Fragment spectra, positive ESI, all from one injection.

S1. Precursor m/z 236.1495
173.1173/999 (C9H17O3+); 155.1067/341 (C9H15O2+); 109.1013/237 (C8H13+); 174.1208/110; 67.0546/73 (C5H7+); 201.1121/67 (C10H17O4+); 84.0808/44; 119.0851/39; 156.1100/39; 137.0962/33
Identity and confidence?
Ion C10H22NO5+, likely [M+NH4]+ of C10H18O5; structure open. tR 149 s.
Possible structures for C10H18O5 [M+NH4]+ (probability): 2-Hydroxydecanedioic acid, O=C(O)CCCCCCCC(O)C(=O)O 24%; not listed 76%

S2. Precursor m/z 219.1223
173.1173/999 (C9H17O3+); 109.1012/695 (C8H13+); 155.1066/363 (C9H15O2+); 67.0546/264 (C5H7+); 174.1205/116; 119.0491/82 (C8H7O+); 84.0809/74; 119.0858/74 (C9H11+); 72.0812/58; 137.0961/57 (C9H13O+)
Annotation?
Ion C10H19O5+, likely [M+H]+ of C10H18O5; structure open. tR 150 s.
Possible structures for C10H18O5 [M+H]+ (probability): 2-Hydroxydecanedioic acid, O=C(O)CCCCCCCC(O)C(=O)O 44%; not listed 56%

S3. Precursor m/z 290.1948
254.1749/999 (C14H24NO3+); 272.1852/507 (C14H26NO4+); 62.0605/382 (C2H8NO+); 236.1647/308 (C14H22NO2+); 255.1783/220; 147.1168/159 (C11H15+); 273.1870/143; 81.0700/130 (C6H9+); 84.0810/110 (C5H10N+); 95.0856/106 (C7H11+)
Identity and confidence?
Ion C14H28NO5+, likely [M+H]+ of C14H27NO5; structure open. tR 150 s.

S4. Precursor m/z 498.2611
177.0548/999 (C10H9O3+); 234.1127/841 (C13H16NO3+); 498.2620/799 (C27H36N3O6+ precursor); 322.2128/218 (C17H28N3O3+); 145.0284/193 (C9H5O2+); 86.0966/175 (C5H12N+); 70.0656/161 (C4H8N+); 72.0812/160 (C4H10N+); 110.0715/134 (C5H8N3+); 84.0811/132 (C5H10N+)
Which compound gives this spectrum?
Ion C27H36N3O6+, likely [M+H]+ of C27H35N3O6; structure open. Likely class: Cinnamic acids and derivatives. tR 158 s.
Possible structures for C27H35N3O6 [M+H]+ (probability): COc1cc(C=CC(=O)NCCCN(CCCCN)C(=O)C=Cc2ccc(O)c(OC)c2)ccc1O 29%; Di-feruloyl-spermidine, COc1cc(C=CC(=O)NCCCCNCCCNC(=O)C=Cc2ccc(O)c(OC)c2)ccc1O 17%; COc1cc(C=CC(=O)NCCCCN(CCCN)C(=O)C=Cc2ccc(O)c(OC)c2)ccc1O 5%; not listed 49%

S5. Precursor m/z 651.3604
341.1862/999 (C20H25N2O3+); 311.1747/899 (C19H23N2O2+); 359.1967/777 (C20H27N2O4+); 264.1228/732 (C14H18NO4+); 369.1811/499 (C21H25N2O4+); 116.0706/495 (C5H10NO2+); 86.0965/437 (C5H12N+); 212.1281/421 (C11H18NO3+); 339.1705/415 (C20H23N2O3+); 387.1917/378 (C21H27N2O5+)
What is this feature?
Ion C32H51N4O10+, likely [M+H]+ of C32H50N4O10; structure open. Likely class: Carboxylic acids and derivatives. tR 173 s.
Possible structures for C32H50N4O10 [M+H]+ (probability): CC(C)CC(NC(=O)C(Cc1ccccc1)NCC(=O)C(O)C(O)C(O)CO)C(=O)NC(CC(C)C)C(=O)N1CCCC1C(=O)O (in silico) 18%; not listed 82%

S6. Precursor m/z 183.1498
72.0811/999 (C4H10N+); 113.9637/450; 131.9743/155; 159.9694/106; 156.1384/102 (C9H18NO+); 141.9587/96; 57.0704/89 (C4H9+); 72.9374/75; 73.0844/44; 109.1012/43 (C8H13+)
What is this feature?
Ion C10H19N2O+, likely [M+H]+ of C10H18N2O; structure open. tR 176 s.

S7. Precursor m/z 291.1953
291.1935/999 (C18H27O3+ precursor); 273.1847/594 (C18H25O2+); 81.0700/549 (C6H9+); 109.0648/435 (C7H9O+); 135.0803/362 (C9H11O+); 166.0864/339; 93.0699/317 (C7H9+); 119.0855/313 (C9H11+); 145.1011/301 (C11H13+); 95.0857/258 (C7H11+)
Best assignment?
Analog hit: FA 18:3;O2 | [M+H-H2O]+ | delta -2.0157 | -H2. That gives C18H27O3+. Treat the relationship as a lead only. tR 178 s.

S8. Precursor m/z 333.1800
333.1781/999 (C16H26N2NaO4+ precursor); 236.1258/725 (C11H19NNaO3+); 283.1071/210; 241.0969/186; 237.1292/102; 218.1152/84 (C11H17NNaO2+); 209.1042/74 (C11H15NO3+•); 301.1175/61; 70.0655/58 (C4H8N+); 284.1099/48
What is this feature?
Ion C16H26N2NaO4+, likely [M+Na]+ of C16H26N2O4; structure open. tR 181 s.

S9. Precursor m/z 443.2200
177.0547/999 (C10H9O3+); 267.1699/343 (C14H23N2O3+); 145.0285/211 (C9H5O2+); 250.1436/129 (C14H20NO3+); 178.0580/103; 72.0810/87 (C4H10N+); 70.0655/74 (C4H8N+); 268.1731/58; 137.0596/47 (C8H9O2+); 86.0965/38
Which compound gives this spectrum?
The ion is C24H31N2O6+. Likely class: Cinnamic acids and derivatives. tR 182 s.

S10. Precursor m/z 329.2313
125.0962/999 (C8H13O+); 275.2002/983 (C18H27O2+); 81.0701/696 (C6H9+); 293.2106/613 (C18H29O3+); 107.0856/510 (C8H11+); 95.0856/491 (C7H11+); 121.1012/438; 83.0857/431 (C6H11+); 93.0699/395 (C7H9+); 133.1012/389 (C10H13+)
What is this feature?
The ion is C18H33O5+. tR 183 s.

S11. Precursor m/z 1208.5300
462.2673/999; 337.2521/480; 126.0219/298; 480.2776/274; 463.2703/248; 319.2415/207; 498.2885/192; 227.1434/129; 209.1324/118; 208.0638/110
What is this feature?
No annotation. tR 184 s.

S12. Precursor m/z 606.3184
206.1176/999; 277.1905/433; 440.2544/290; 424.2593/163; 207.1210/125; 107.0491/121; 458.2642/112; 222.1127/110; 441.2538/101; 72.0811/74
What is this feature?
No annotation. tR 186 s.

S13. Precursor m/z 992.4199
70.0655/999 (C4H8N+); 136.0759/748 (C8H10NO+); 188.0711/368 (C11H10NO2+); 342.1465/263; 314.1485/252; 86.0965/209 (C5H12N+); 270.1240/200 (C15H16N3O2+); 159.0912/171 (C10H11N2+); 72.0811/139 (C4H10N+); 125.0707/132 (C6H9N2O+)
What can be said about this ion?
[M+H]+ of C50H57N9O13: Legumenin, CC(C)C1NC(=O)C2NC(=O)C(Cc3ccc(O)cc3)NC(=O)C3CCCN3C(=O)C3CC(Oc4ccc(cc4)CC(NC1=O)C(=O)NC(C(C)O)C(=O)NC(C(=O)O)Cc1cn2c2ccccc12)C(=O)N3, or an isomer much like it. tR 190 s.
Possible structures for C50H57N9O13 [M+H]+ (probability): Legumenin, CC(C)C1NC(=O)C2NC(=O)C(Cc3ccc(O)cc3)NC(=O)C3CCCN3C(=O)C3CC(Oc4ccc(cc4)CC(NC1=O)C(=O)NC(C(C)O)C(=O)NC(C(=O)O)Cc1cn2c2ccccc12)C(=O)N3 39%; not listed 61%

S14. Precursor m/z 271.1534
165.1275/999 (C11H17O+); 147.1169/651 (C11H15+); 229.1435/467 (C12H21O4+); 253.1435/260 (C14H21O4+); 183.1381/196 (C11H19O2+); 123.1169/170 (C9H15+); 193.1223/170 (C12H17O2+); 235.1330/159 (C14H19O3+); 166.1309/135; 105.0699/116 (C8H9+)
Annotation?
The ion is C14H23O5+. tR 190 s.

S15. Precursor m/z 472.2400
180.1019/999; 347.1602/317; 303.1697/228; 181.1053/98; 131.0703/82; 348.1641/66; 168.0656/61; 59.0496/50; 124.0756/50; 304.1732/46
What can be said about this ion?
No annotation. tR 193 s.

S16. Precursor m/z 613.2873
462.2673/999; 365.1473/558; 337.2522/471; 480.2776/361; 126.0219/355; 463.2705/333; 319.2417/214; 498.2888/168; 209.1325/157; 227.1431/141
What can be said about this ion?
Unassigned. tR 195 s.

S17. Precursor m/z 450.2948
450.2963/999 (C24H40N3O5+ precursor); 110.0714/546 (C5H8N3+); 156.0769/302 (C6H10N3O2+); 404.2913/165 (C23H38N3O3+); 136.0618/84; 95.0606/73 (C5H7N2+); 112.0871/63 (C5H10N3+); 81.0700/63 (C6H9+); 84.0809/62 (C5H10N+); 405.2940/60
What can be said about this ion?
Ion C24H40N3O5+, likely [M+H]+ of C24H39N3O5; structure open. Likely class: Carboxylic acids and derivatives. tR 196 s.

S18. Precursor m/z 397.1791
131.0706/999 (C6H11O3+); 267.1163/794 (C13H19N2O2S+); 190.0863/751 (C11H12NO2+); 59.0496/675 (C3H7O+); 397.1762/428 (C19H29N2O5S+ precursor); 149.0745/373 (C5H13N2OS+); 379.1692/275 (C19H27N2O4S+); 91.0543/220 (C7H7+); 120.0808/152 (C8H10N+); 268.1196/148
Which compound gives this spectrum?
Ion C19H29N2O5S+, likely [M+H]+ of C19H28N2O5S; structure open. tR 197 s.
Possible structures for C19H28N2O5S [M+H]+ (probability): CC(C)(CO)C(O)C(=O)NCCC(=O)NCCSC(=O)Cc1ccccc1 (in silico) 21%; not listed 79%

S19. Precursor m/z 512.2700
126.0220/999 (C2H8NO3S+); 387.2530/464 (C24H35O4+); 130.0654/300 (C9H8N+); 95.0856/259 (C7H11+); 81.0702/255 (C6H9+); 84.0810/214 (C5H10N+); 107.0856/198 (C8H11+); 105.0700/180 (C8H9+); 121.1013/179; 93.0699/175 (C7H9+)
Identity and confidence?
Ion C26H42NO7S+, likely [M+H]+ of C26H41NO7S; structure open. tR 201 s.

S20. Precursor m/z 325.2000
83.0493/999 (C5H7O+); 325.2000/430 (C18H29O5+ precursor); 95.0856/246 (C7H11+); 81.0700/209 (C6H9+); 289.1797/195 (C18H25O3+); 261.1852/185; 207.1385/174; 55.0548/164 (C4H7+); 93.0700/154 (C7H9+); 109.1013/131 (C8H13+)
Annotation?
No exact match. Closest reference: FA 18:2;O3 ([M+H-H2O]+ 311.2217), shifted by +13.9793 (+O -H2). That gives C18H29O5+. Treat the relationship as a lead only. tR 207 s.

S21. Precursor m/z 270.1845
270.1852/999 (C18H24NO+ precursor); 60.0449/163 (C2H6NO+); 226.1591/86 (C16H20N+); 110.0715/84; 81.0702/82 (C6H9+); 121.1012/52; 84.0809/51 (C5H10N+); 67.0547/48 (C5H7+); 95.0857/47 (C7H11+); 93.0699/46 (C7H9+)
What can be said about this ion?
The ion is C18H24NO+. tR 210 s.

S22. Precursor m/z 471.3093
161.1327/999 (C12H17+); 158.1178/854; 159.1171/639 (C12H15+); 119.0857/583 (C9H11+); 95.0857/554 (C7H11+); 173.1326/542 (C13H17+); 145.1015/476 (C11H13+); 133.1012/469 (C10H13+); 107.0856/434 (C8H11+); 81.0702/412 (C6H9+)
What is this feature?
The ion is C29H43O5+. tR 214 s.

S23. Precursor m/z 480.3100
104.1071/999 (C5H14NO+); 271.2055/693; 253.1950/385 (C19H25+); 184.0735/365 (C5H15NO4P+); 272.2086/185; 109.0649/129 (C7H9O+); 461.2908/117; 126.0220/110; 254.1982/98; 86.0965/82 (C5H12N+)
Identity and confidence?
Level 3: LPC 15:1 | C23H46NO7P | [M+H]+. Double-bond position and branching are not determined. tR 221 s.

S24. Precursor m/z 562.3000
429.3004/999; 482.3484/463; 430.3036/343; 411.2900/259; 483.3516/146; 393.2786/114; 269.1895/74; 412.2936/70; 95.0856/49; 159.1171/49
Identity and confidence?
Unknown. tR 224 s.

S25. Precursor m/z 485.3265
95.0856/999 (C7H11+); 173.1327/982 (C13H17+); 119.0856/861 (C9H11+); 145.1013/779 (C11H13+); 159.1171/776 (C12H15+); 107.0856/745 (C8H11+); 121.1012/728; 175.1481/656 (C13H19+); 109.1012/631 (C8H13+); 187.1480/607 (C14H19+)
Annotation?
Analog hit: 3-O-Acetyl-16alpha-hydroxytrametenolic acid | CC(=O)OC1CCC2(C)C3=C(CCC2C1(C)C)C1(C)CC(O)C(C(CCC=C(C)C)C(=O)O)C1(C)CC3 | [M+H]+ | delta -30.0470 | -C2H6. Formula C30H44O5, [M+H]+. The formula is firmer than the structure. tR 239 s.

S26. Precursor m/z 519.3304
219.1382/999 (C14H19O2+); 173.1324/795 (C13H17+); 465.2882/739; 145.1013/610 (C11H13+); 161.1326/604 (C12H17+); 95.0856/602 (C7H11+); 187.1483/571 (C14H19+); 119.0856/561 (C9H11+); 159.1168/556 (C12H15+); 107.0856/551 (C8H11+)
Which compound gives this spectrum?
Ion C30H47O7+, likely [M+H]+ of C30H46O7; structure open. tR 244 s.

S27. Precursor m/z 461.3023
337.1755/999 (C17H25N2O5+); 84.0809/903 (C5H10N+); 274.1436/863 (C16H20NO3+); 393.2375/533 (C21H33N2O5+); 95.0854/487 (C7H11+); 130.0864/459 (C6H12NO2+); 81.0702/445 (C6H9+); 461.2982/432 (C26H41N2O5+ precursor); 69.0702/410 (C5H9+); 107.0855/373 (C8H11+)
Identity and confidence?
The ion is C26H41N2O5+. tR 245 s.

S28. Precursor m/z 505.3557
159.1170/999 (C12H15+); 95.0856/949 (C7H11+); 107.0856/864 (C8H11+); 187.1480/772 (C14H19+); 173.1324/719 (C13H17+); 201.1637/687 (C15H21+); 145.1011/674 (C11H13+); 81.0701/662 (C6H9+); 109.1013/654 (C8H13+); 147.1170/612 (C11H15+)
Best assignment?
Ion C30H49O6+, likely [M+H]+ of C30H48O6; structure open. Likely class: Prenol lipids. tR 246 s.
Possible structures for C30H48O6 [M+H]+ (probability): Myrianthic acid, CC1CCC2(C(=O)O)CCC3(C)C(=CCC4C5(C)CC(O)C(O)C(C)(CO)C5CCC43C)C2C1(C)O 7%; CC1(C)CCC23C(=O)OC4(CCC5C6(C)CC(O)C(O)C(C)(CO)C6CCC5(C)C4(C)CC2O)C3C1 5%; not listed 88%

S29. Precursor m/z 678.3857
149.0963/999 (C10H13O+); 439.3203/704 (C29H43O3+); 175.1486/407 (C13H19+); 109.1013/360 (C8H13+); 643.3467/280 (C36H51O10+); 135.1168/227 (C10H15+); 147.1166/211 (C11H15+); 421.3105/201 (C29H41O2+); 95.0854/182 (C7H11+); 440.3231/122
Annotation?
Ion C36H56NO11+, likely [M+NH4]+ of C36H52O11; structure open. tR 249 s.

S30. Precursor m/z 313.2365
295.2263/999 (C18H31O3+); 141.1275/772 (C9H17O+); 277.2156/762 (C18H29O2+); 71.0859/517 (C5H11+); 81.0700/487 (C6H9+); 109.1010/438 (C8H13+); 95.0855/430 (C7H11+); 99.0804/413 (C6H11O+); 296.2301/372; 67.0546/367 (C5H7+)
Which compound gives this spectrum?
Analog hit: FA 18:3;O | [M+H]+ | delta +18.0106 | +H2O. Ion formula C18H33O4+. The link is tentative. tR 250 s.

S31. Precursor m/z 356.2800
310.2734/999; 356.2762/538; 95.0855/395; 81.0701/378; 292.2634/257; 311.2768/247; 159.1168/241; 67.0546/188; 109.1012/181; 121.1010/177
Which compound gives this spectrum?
No confident match or formula. tR 250 s.

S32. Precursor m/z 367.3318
72.0811/999 (C4H10N+); 349.3213/965 (C22H41N2O+); 332.2946/737 (C22H38NO+); 350.3274/311; 81.0700/181 (C6H9+); 333.2964/178; 70.0655/170 (C4H8N+); 95.0855/155 (C7H11+); 322.2728/129 (C20H36NO2+); 93.0697/112 (C7H9+)
What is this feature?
The ion is C22H43N2O2+. tR 252 s.

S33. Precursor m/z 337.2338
337.2341/999 (C18H34NaO4+ precursor); 319.2240/290 (C18H32NaO3+); 107.0854/55 (C8H11+); 320.2273/51; 319.1901/40; 81.0701/39 (C6H9+); 95.0857/35 (C7H11+); 147.1166/32 (C11H15+); 95.0489/30 (C6H7O+); 163.0530/28
Which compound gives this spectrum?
Ion C18H34NaO4+, likely [M+Na]+ of C18H34O4; structure open. tR 252 s.

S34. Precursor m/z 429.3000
389.2685/999 (C24H37O4+); 353.2477/451 (C24H33O2+); 95.0856/315 (C7H11+); 159.1168/313 (C12H15+); 81.0700/303 (C6H9+); 371.2578/288 (C24H35O3+); 135.1168/283 (C10H15+); 147.1162/282 (C11H15+); 121.1009/272; 109.1011/241 (C8H13+)
Best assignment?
The ion is C27H41O4+. Likely class: Steroids and steroid derivatives. tR 254 s.

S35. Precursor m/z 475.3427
187.1481/999 (C14H19+); 95.0856/996 (C7H11+); 173.1326/821 (C13H17+); 119.0857/810 (C9H11+); 175.1483/751 (C13H19+); 107.0855/699 (C8H11+); 147.1168/695 (C11H15+); 109.1013/663 (C8H13+); 161.1327/650 (C12H17+); 121.1012/630
What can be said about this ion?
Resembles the [M+H]+ spectrum of ilexgeninA (CC1CCC2(C(=O)O)CCC3(C)C(=CCC4C5(C)CCC(O)C(C)(C(=O)O)C5CCC43C)C2C1(C)O, m/z 503.3367); the precursor differs by -CO. Ion C29H47O5+, neutral C29H46O5. The formula is firmer than the structure. tR 259 s.

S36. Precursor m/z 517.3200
175.1481/999 (C13H19+); 173.1325/569 (C13H17+); 187.1481/498 (C14H19+); 121.1011/440; 95.0855/372 (C7H11+); 453.3001/360 (C29H41O4+); 119.0855/341 (C9H11+); 111.0804/332 (C7H11O+); 107.0855/331 (C8H11+); 159.1169/331 (C12H15+)
Which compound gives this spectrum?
Ion C30H45O7+, likely [M+H]+ of C30H44O7; structure open. Likely class: Prenol lipids. tR 260 s.

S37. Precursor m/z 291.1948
273.1847/999 (C18H25O2+); 291.1952/783 (C18H27O3+ precursor); 227.1796/521; 121.1011/296; 95.0855/290 (C7H11+); 107.0857/257 (C8H11+); 135.1166/232 (C10H15+); 81.0700/223 (C6H9+); 119.0853/212 (C9H11+); 133.1010/212 (C10H13+)
Identity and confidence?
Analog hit: ChenoDeoxyCholic acid | CC(CCC(=O)O)C1CCC2C3C(O)CC4CC(O)CCC4(C)C3CCC12C | [M+H-H2O]+ | delta -84.0939 | -C6H12. That gives C18H27O3+. The formula is firmer than the structure. tR 262 s.

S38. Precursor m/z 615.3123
313.1517/999; 202.0838/744 (C10H13NNaO2+); 149.0964/296 (C10H13O+); 325.1526/290; 140.0684/210 (C5H11NNaO2+); 314.1539/168; 615.3134/156 (C33H44N4NaO6+ precursor); 59.0497/125 (C3H7O+); 146.0580/115 (C7H9NNaO+); 203.0870/108
Which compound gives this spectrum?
Ion C33H44N4NaO6+, likely [M+Na]+ of C33H44N4O6; structure open. tR 266 s.
Possible structures for C33H44N4O6 [M+Na]+ (probability): Urobilinogen, CCC1=C(C)C(Cc2[nH]c(Cc3[nH]c(CC4NC(=O)C(C)=C4CC)c(C)c3CCC(=O)O)c(CCC(=O)O)c2C)NC1=O 50%; CCC1=C(C)C(Cc2[nH]c(Cc3[nH]c(CC4NC(=O)C(CC)=C4C)c(C)c3CCC(=O)O)c(CCC(=O)O)c2C)NC1=O 8%; not listed 42%

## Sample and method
Organism or sample type: Mus musculus
Instrument: Q Exactive
Preparation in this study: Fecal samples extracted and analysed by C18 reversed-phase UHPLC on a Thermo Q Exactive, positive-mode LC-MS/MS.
Medium: regular chow diet
Treatment: control (no sleep disruption)
Latitude and longitude as deposited: 42.06 N, 87.67 W
Time: day 2 of sleep disruption
Material: feces
Method: C18 RP UHPLC, Q Exactive, positive mode
Strain: C57BL/6N
Dataset: ONR MouseStudy
Tags: Sleep Disruption
